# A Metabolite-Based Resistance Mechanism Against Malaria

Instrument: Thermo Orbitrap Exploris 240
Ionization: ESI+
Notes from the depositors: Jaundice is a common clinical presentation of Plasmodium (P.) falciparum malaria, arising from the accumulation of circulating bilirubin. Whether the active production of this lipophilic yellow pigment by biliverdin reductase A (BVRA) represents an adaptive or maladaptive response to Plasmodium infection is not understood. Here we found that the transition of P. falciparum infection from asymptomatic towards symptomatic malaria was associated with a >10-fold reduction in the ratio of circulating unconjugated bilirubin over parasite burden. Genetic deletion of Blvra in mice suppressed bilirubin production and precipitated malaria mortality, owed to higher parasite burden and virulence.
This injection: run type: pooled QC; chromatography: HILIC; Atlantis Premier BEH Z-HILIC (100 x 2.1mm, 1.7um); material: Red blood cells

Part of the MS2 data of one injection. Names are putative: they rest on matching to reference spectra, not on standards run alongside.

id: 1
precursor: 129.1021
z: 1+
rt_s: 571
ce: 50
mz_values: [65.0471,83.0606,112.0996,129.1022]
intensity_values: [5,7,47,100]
ion: [null,"C4H7N2+",null,"C6H13N2O+ (precursor)"]
Annotation: The ion is C6H13N2O+. (p = 0.98)

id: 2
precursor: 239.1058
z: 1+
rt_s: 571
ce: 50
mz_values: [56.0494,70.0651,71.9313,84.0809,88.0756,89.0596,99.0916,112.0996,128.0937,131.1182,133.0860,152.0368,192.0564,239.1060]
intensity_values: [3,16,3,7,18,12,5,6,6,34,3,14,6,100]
ion: [null,"C4H8N+",null,"C5H10N+","C4H10NO+",null,"C5H11N2+",null,null,"C6H15N2O+",null,"C4H10NO3S+",null,"C8H19N2O4S+ (precursor)"]
Annotation: Level 3: C8H18N2O4S | [M+H]+ | 4-(2-Hydroxyethyl)-1-piperazineethanesulfonic acid or isomer | O=S(=O)([O-])CCN1CC[NH+](CCO)CC1

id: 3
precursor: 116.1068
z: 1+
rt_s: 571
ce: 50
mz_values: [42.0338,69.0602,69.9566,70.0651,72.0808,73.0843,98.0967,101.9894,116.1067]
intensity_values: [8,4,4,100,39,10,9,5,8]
ion: ["C2H4N+",null,null,"C4H8N+","C4H10N+",null,"C6H12N+",null,"C6H14NO+ (precursor)"]
Annotation: The ion is C6H14NO+. (p = 1.00)

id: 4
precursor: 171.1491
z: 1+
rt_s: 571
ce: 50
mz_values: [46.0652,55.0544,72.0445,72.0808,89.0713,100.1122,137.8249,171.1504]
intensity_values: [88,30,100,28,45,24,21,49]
ion: ["C2H8N+","C4H7+","C3H6NO+","C4H10N+","C3H9N2O+","C6H14N+",null,"C9H19N2O+ (precursor)"]
Annotation: Ion C9H19N2O+, likely [M+H]+ of C9H18N2O; structure open. Class: Organic carbonic acids and derivatives. (p = 0.97).
Candidates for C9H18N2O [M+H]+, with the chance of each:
- 30% 3-Cyclohexyl-1,1-dimethylurea, CN(C)C(=O)NC1CCCCC1
- 70% other

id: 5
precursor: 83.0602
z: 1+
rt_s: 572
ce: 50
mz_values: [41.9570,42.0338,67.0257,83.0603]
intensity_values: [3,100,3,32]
ion: [null,"C2H4N+",null,"C4H7N2+ (precursor)"]
Annotation: The ion is C4H7N2+. (p = 1.00)

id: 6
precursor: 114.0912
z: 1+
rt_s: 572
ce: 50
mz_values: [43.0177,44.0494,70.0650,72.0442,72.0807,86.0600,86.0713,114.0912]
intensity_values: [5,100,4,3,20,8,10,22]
ion: ["C2H3O+","C2H6N+",null,null,"C4H10N+","C4H8NO+",null,"C6H12NO+ (precursor)"]
Annotation: The ion is C6H12NO+. (p = 0.97)

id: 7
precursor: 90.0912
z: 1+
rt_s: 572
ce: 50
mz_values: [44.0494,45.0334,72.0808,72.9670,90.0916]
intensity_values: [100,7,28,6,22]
ion: ["C2H6N+","C2H5O+","C4H10N+",null,"C4H12NO+ (precursor)"]
Annotation: Ion C4H12NO+, likely [M+H]+ of C4H11NO; structure open. Class: Organonitrogen compounds. (p = 0.99).
Candidates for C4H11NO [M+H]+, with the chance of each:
- 30% Dimethylethanolamine, CN(C)CCO
- 29% 2-(ethylamino)ethanol, CCNCCO
- 41% other

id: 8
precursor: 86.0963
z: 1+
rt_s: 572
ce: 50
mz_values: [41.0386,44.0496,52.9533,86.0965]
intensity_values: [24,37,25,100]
ion: ["C3H5+","C2H6N+",null,"C5H12N+ (precursor)"]
Annotation: The ion is C5H12N+. May be an in-source fragment. (p = 1.00)

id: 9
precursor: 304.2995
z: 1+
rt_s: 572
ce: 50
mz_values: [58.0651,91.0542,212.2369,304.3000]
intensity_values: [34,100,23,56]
ion: ["C3H8N+","C7H7+","C14H30N+","C21H38N+ (precursor)"]
Annotation: Benzododecinium, CCCCCCCCCCCC[N+](C)(C)Cc1ccccc1 or a close isomer (C21H38N, [M]+). Class: Benzene and substituted derivatives. (p = 0.97).
Candidates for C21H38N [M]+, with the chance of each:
- 97% Benzododecinium, CCCCCCCCCCCC[N+](C)(C)Cc1ccccc1
- 3% other

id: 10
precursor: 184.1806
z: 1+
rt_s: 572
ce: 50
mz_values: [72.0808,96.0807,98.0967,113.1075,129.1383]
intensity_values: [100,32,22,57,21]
ion: ["C4H10N+","C6H10N+","C6H12N+","C6H13N2+","C7H17N2+"]
Annotation: Ion C10H22N3+, likely [M+H]+ of C10H21N3; structure open. (p = 0.91).
Candidates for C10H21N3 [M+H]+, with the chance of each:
- 18% N'-(3,4,5,6-tetrahydro-2H-azepin-7-yl)butane-1,4-diamine, NCCCCNC1=NCCCCC1
- 82% other

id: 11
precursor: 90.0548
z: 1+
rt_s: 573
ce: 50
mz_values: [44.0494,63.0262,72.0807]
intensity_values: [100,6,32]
ion: ["C2H6N+",null,null]
Annotation: The ion is C3H8NO2+. May be an in-source fragment. (p = 1.00)

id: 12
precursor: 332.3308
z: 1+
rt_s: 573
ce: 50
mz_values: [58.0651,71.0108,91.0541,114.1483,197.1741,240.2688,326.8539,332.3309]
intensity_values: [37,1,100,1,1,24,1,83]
ion: ["C3H8N+",null,"C7H7+",null,null,"C16H34N+",null,"C23H42N+ (precursor)"]
Annotation: The ion is C23H42N+. (p = 1.00)

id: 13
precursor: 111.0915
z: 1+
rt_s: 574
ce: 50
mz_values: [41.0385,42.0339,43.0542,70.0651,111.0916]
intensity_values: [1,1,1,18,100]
ion: [null,"C2H4N+",null,"C4H8N+","C6H11N2+ (precursor)"]
Annotation: The ion is C6H11N2+. (p = 0.99)

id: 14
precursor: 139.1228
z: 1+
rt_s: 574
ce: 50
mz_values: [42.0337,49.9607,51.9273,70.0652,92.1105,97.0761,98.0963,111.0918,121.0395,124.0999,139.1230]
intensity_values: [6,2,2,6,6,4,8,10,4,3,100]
ion: ["C2H4N+",null,null,"C4H8N+",null,"C5H9N2+","C6H12N+","C6H11N2+",null,null,"C8H15N2+ (precursor)"]
Annotation: The ion is C8H15N2+. (p = 1.00)

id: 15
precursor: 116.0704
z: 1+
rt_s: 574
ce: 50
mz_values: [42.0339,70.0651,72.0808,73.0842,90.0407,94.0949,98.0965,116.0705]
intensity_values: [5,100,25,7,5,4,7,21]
ion: ["C2H4N+","C4H8N+ pyrrolinium (proline/pyrrolidine immonium)","C4H10N+",null,null,null,null,"C5H10NO2+ (precursor)"]
Annotation: Best structure, with high confidence: Proline, O=C(O)C1CCCN1 (C5H9NO2, [M+H]+). Class: Carboxylic acids and derivatives. (p = 0.94).
Candidates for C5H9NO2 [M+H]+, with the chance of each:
- 94% Proline, O=C(O)C1CCCN1
- 6% other

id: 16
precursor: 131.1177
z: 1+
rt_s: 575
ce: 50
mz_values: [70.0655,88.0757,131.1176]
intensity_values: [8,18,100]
ion: ["C4H8N+","C4H10NO+","C6H15N2O+ (precursor)"]
Annotation: The ion is C6H15N2O+. May be an in-source fragment. (p = 1.00)

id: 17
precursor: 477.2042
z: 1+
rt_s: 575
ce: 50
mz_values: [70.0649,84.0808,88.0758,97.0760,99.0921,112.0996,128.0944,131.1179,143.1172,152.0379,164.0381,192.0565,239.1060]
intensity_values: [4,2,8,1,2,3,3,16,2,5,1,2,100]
ion: [null,null,"C4H10NO+",null,null,null,null,"C6H15N2O+",null,"C4H10NO3S+",null,null,null]
Annotation: The ion is C16H37N4O8S2+. Class: Diazinanes. (p = 0.99)

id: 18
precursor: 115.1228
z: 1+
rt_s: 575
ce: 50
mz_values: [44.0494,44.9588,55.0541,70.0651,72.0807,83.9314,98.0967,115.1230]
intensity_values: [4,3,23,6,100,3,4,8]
ion: ["C2H6N+",null,"C4H7+","C4H8N+","C4H10N+",null,"C6H12N+","C6H15N2+ (precursor)"]
Annotation: Ion C6H15N2+, likely [M+H]+ of C6H14N2; structure open. (p = 0.74).
Candidates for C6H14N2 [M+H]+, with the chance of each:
- 5% 2,4,5-trimethylimidazolidine, CC1NC(C)C(C)N1
- 4% 2-methyl-1,3-diazepane, CC1NCCCCN1
- 4% N'-ethenylbutane-1,4-diamine, C=CNCCCCN
- 3% 2-(aziridin-1-yl)-2-methylpropan-1-amine, CC(C)(CN)N1CC1
- 84% other

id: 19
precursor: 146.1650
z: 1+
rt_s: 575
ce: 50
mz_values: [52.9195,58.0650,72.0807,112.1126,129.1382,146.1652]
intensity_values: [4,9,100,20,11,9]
ion: [null,"C3H8N+","C4H10N+ (*CCCCN)",null,"C7H17N2+","C7H20N3+ (precursor)"]
Annotation: Best structure, with high confidence: spermidine, NCCCCNCCCN (C7H19N3, [M+H]+). (p = 0.91).
Candidates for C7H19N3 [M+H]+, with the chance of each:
- 91% spermidine, NCCCCNCCCN
- 9% other

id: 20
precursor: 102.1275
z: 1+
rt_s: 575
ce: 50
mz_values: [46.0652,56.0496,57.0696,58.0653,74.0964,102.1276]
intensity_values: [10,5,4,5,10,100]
ion: ["C2H8N+",null,"C4H9+","C3H8N+","C4H12N+","C6H16N+ (precursor)"]
Annotation: The ion is C6H16N+. Class: Organonitrogen compounds. (p = 1.00)
